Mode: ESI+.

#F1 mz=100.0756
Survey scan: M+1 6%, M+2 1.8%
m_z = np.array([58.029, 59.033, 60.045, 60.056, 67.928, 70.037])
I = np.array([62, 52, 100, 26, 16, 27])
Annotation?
Composition C5H10NO+; not identified further. tR 24.3 min. Energy setting: 53.
Fragment ions: 60.045 = C2H6NO+ (C3H4 lost) | 58.029 = C2H4NO+ (C3H6 lost)

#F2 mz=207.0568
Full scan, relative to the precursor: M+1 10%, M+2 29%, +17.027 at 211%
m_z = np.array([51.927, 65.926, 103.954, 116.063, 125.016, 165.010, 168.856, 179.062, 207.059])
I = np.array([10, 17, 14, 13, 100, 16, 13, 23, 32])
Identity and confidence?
Best ion formula, uncertain: C12H12ClO+. tR 24.3 min. Energy setting: 53.
Fragment ions: 207.059 = C12H12ClO+ (precursor) | 179.062 = C11H12Cl+ (CO lost) | 165.010 = C9H6ClO+ (C3H6 lost) | 125.016 = C7H6Cl+ (C5H6O lost) | 116.063 = C9H8+•

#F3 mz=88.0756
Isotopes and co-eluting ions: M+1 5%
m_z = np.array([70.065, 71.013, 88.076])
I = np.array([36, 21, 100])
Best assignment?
C4H10NO+; most likely C4H9NO as [M+H]+. No structure assigned. tR 24.3 min. Energy setting: 53.
Candidates for C4H9NO [M+H]+, with the chance of each: 2-(1-Aziridinyl)ethanol, OCCN1CC1 17% | pyrrolidin-3-ol, OC1CCNC1 6% | Morpholine, C1COCCN1 6% | 3-aminobutan-2-one, CC(=O)C(C)N 4% | none of these 67%
Fragment ions: 88.076 = C4H10NO+ (precursor) | 70.065 = C4H8N+ (H2O lost)

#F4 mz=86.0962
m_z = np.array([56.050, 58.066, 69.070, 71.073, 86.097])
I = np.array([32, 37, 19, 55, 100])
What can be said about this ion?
Composition C5H12N+; not identified further. tR 24.3 min. Energy setting: 53.
Fragment ions: 86.097 = C5H12N+ (precursor) | 69.070 = C5H9+ (NH3 lost) | 58.066 = C3H8N+ (C2H4 lost) | 56.050 = C3H6N+ (C2H6 lost)

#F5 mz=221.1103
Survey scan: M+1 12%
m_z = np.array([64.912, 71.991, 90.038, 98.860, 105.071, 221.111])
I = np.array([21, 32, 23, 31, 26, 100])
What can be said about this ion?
C12H16N2S, seen as [M+H]+; assigned to Xylazine, Cc1cccc(C)c1NC1=NCCCS1. Class: Benzene and substituted derivatives. tR 24.3 min. Energy setting: 53.
Candidates for C12H16N2S [M+H]+, with the chance of each: Xylazine, Cc1cccc(C)c1NC1=NCCCS1 94% | none of these 6%
Fragment ions: 221.111 = C12H17N2S+ (precursor) | 105.071 = C8H9+ (*c1c(C)cccc1C) | 90.038 = C3H8NS+ (C9H9N lost) | 71.991 = C2H2NS+ (C10H15N lost)

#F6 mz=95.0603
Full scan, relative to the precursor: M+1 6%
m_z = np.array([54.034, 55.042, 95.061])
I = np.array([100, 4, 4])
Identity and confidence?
Composition C5H7N2+; not identified further. tR 24.5 min. Energy setting: 53.
Fragment ions: 95.061 = C5H7N2+ (precursor) | 54.034 = C3H4N+ (C2H3N lost)

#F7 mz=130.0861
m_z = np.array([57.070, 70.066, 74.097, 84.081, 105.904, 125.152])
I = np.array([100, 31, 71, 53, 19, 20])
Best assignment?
C6H12NO2+; most likely C6H11NO2 as [M+H]+. No structure assigned. tR 24.5 min. Energy setting: 53.
Candidates for C6H11NO2 [M+H]+, with the chance of each: 2-iminohexanoic acid, CCCCC(=N)C(=O)O 4% | 2-imino-3-methylpentanoic acid, CCC(C)C(=N)C(=O)O 4% | Pipecolic acid, O=C(O)C1CCCCN1 3% | none of these 89%
Fragment ions: 84.081 = C5H10N+ (CH2O2 lost) | 74.097 = C4H12N+ (C2O2 lost) | 70.066 = C4H8N+ (C2H4O2 lost) | 57.070 = C4H9+ (C2H3NO2 lost)

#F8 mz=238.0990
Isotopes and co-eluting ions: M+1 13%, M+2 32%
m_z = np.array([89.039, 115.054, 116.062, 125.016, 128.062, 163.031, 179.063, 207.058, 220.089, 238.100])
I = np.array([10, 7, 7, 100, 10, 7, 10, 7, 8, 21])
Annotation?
C13H16ClNO, seen as [M+H]+. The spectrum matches Ketamine, CNC1(c2ccccc2Cl)CCCCC1=O (MSI level 2). tR 24.6 min. Energy setting: 53.
Fragment ions: 238.100 = C13H17ClNO+ (precursor) | 163.031 = C10H8Cl+ (C3H9NO lost) | 128.062 = C10H8+• | 125.016 = C7H6Cl+ chlorobenzyl | 115.054 = C9H7+ (C4H10ClNO lost) | 89.039 = C7H5+ (C6H12ClNO lost)

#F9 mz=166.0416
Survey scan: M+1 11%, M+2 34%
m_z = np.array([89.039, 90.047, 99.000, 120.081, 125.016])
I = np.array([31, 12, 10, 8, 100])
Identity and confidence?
Composition C9H9ClN+; not identified further. tR 24.6 min. Energy setting: 53.
Fragment ions: 125.016 = C7H6Cl+ (C2H3N lost) | 99.000 = C5H4Cl+ (C4H5N lost) | 90.047 = C7H6+• | 89.039 = C7H5+ (C2H4ClN lost)

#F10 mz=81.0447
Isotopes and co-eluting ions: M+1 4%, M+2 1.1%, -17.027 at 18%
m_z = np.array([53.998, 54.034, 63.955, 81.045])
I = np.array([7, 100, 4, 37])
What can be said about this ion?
Composition C4H5N2+; not identified further. tR 24.6 min. Energy setting: 53.
Candidates for C4H4N2 [M+H]+, with the chance of each: Pyrimidine, c1cncnc1 7% | Pyrazine, c1cnccn1 7% | none of these 86%
Fragment ions: 81.045 = C4H5N2+ (precursor) | 54.034 = C3H4N+ (HCN lost)

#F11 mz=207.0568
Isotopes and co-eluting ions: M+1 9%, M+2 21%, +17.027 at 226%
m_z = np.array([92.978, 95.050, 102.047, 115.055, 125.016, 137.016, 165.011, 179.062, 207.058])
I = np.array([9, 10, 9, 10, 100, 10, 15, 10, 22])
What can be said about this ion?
Composition C12H12ClO+; not identified further. tR 24.6 min. Energy setting: 53.
Candidates for C12H13ClO2 [M+H-H2O]+, with the chance of each: 2-(2-chlorophenyl)-2-hydroxycyclohexan-1-one, O=C1CCCCC1(O)c1ccccc1Cl 15% | none of these 85%
Fragment ions: 207.058 = C12H12ClO+ (precursor) | 179.062 = C11H12Cl+ (CO lost) | 165.011 = C9H6ClO+ (C3H6 lost) | 137.016 = C8H6Cl+ (C4H6O lost) | 125.016 = C7H6Cl+ (C5H6O lost) | 115.055 = C9H7+ (C3H5ClO lost) | 95.050 = C6H7O+ (C6H5Cl lost)

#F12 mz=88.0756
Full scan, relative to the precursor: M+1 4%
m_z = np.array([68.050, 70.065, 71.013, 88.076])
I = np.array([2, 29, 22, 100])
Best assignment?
C4H10NO+; most likely C4H9NO as [M+H]+. No structure assigned. tR 24.7 min. Energy setting: 53.
Candidates for C4H9NO [M+H]+, with the chance of each: 2-(1-Aziridinyl)ethanol, OCCN1CC1 17% | pyrrolidin-3-ol, OC1CCNC1 6% | Morpholine, C1COCCN1 6% | 3-aminobutan-2-one, CC(=O)C(C)N 4% | none of these 67%
Fragment ions: 88.076 = C4H10NO+ (precursor) | 70.065 = C4H8N+ (H2O lost)

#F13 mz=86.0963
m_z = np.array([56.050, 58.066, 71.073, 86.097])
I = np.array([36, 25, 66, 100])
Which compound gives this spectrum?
Composition C5H12N+; not identified further. tR 24.7 min. Energy setting: 53.
Fragment ions: 86.097 = C5H12N+ (precursor) | 58.066 = C3H8N+ (C2H4 lost) | 56.050 = C3H6N+ (C2H6 lost)

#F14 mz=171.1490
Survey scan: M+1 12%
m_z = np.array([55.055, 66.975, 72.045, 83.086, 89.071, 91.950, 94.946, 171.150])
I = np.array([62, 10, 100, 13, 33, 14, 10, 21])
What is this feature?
C9H19N2O+; most likely C9H18N2O as [M+H]+. No structure assigned. tR 24.8 min. Energy setting: 53.
Candidates for C9H18N2O [M+H]+, with the chance of each: 3-Cyclohexyl-1,1-dimethylurea, CN(C)C(=O)NC1CCCCC1 39% | none of these 61%
Fragment ions: 171.150 = C9H19N2O+ (precursor) | 89.071 = C3H9N2O+ (C6H10 lost) | 83.086 = C6H11+ (C3H8N2O lost) | 72.045 = C3H6NO+ (C6H13N lost) | 55.055 = C4H7+ (C5H12N2O lost)

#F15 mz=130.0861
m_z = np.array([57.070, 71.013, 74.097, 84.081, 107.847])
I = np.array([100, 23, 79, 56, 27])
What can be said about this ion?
Composition C6H12NO2+; not identified further. tR 24.9 min. Energy setting: 53.
Candidates for C6H11NO2 [M+H]+, with the chance of each: Pipecolic acid, O=C(O)C1CCCCN1 11% | none of these 89%
Fragment ions: 84.081 = C5H10N+ (CH2O2 lost) | 74.097 = C4H12N+ (C2O2 lost) | 71.013 = C3H3O2+ (C3H9N lost) | 57.070 = C4H9+ (C2H3NO2 lost)

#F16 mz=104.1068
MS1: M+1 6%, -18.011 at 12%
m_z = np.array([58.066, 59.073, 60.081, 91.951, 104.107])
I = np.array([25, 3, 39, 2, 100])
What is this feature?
C5H14NO, seen as [M]+; assigned to Choline, C[N+](C)(C)CCO. tR 24.9 min. Energy setting: 53.
Candidates for C5H14NO [M]+, with the chance of each: Choline, C[N+](C)(C)CCO 92% | none of these 8%
Fragment ions: 104.107 = C5H14NO+ (precursor) | 60.081 = C3H10N+ protonated trimethylamine | 58.066 = C3H8N+ dimethyliminium

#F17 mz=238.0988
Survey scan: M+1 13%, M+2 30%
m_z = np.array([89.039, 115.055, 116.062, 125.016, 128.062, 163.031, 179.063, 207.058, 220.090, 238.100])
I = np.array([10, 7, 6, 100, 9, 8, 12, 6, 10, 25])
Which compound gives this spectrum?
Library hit: Ketamine; C13H16ClNO; [M+H]+; CNC1(c2ccccc2Cl)CCCCC1=O. tR 25.0 min. Energy setting: 53.
Fragment ions: 238.100 = C13H17ClNO+ (precursor) | 163.031 = C10H8Cl+ (C3H9NO lost) | 125.016 = C7H6Cl+ chlorobenzyl | 115.055 = C9H7+ (C4H10ClNO lost) | 89.039 = C7H5+ (C6H12ClNO lost)

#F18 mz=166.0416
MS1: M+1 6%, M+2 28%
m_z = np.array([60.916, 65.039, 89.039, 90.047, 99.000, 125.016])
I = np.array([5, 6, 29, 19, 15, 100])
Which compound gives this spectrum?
Composition C9H9ClN+; not identified further. Class: Benzene and substituted derivatives. tR 25.0 min. Energy setting: 53.
Fragment ions: 125.016 = C7H6Cl+ (C2H3N lost) | 99.000 = C5H4Cl+ (C4H5N lost) | 90.047 = C7H6+• | 89.039 = C7H5+ (C2H4ClN lost) | 65.039 = C5H5+ (C4H4ClN lost)

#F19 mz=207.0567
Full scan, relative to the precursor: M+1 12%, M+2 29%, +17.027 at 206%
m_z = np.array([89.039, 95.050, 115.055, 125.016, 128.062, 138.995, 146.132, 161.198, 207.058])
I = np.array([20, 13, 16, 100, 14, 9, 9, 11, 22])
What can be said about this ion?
Composition C12H12ClO+; not identified further. tR 25.0 min. Energy setting: 53.
Fragment ions: 207.058 = C12H12ClO+ (precursor) | 138.995 = C7H4ClO+ (C5H8 lost) | 128.062 = C10H8+• | 125.016 = C7H6Cl+ (C5H6O lost) | 115.055 = C9H7+ (C3H5ClO lost) | 95.050 = C6H7O+ (C6H5Cl lost) | 89.039 = C7H5+ (C5H7ClO lost)

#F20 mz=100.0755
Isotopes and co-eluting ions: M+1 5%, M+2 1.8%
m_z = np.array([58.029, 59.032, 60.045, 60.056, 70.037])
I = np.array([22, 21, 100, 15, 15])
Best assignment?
Composition C5H10NO+; not identified further. tR 25.0 min. Energy setting: 53.
Fragment ions: 60.045 = C2H6NO+ (C3H4 lost) | 58.029 = C2H4NO+ (C3H6 lost)

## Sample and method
Species: Rattus norvegicus
Instrument: Thermo Q Exactive Orbitrap
Treatment: fluoxetine
Health: control (group housed)
Dose: 15 mg/kg/day
Material: serum
Time: 3 weeks treatment
Sample: group: Control
Project: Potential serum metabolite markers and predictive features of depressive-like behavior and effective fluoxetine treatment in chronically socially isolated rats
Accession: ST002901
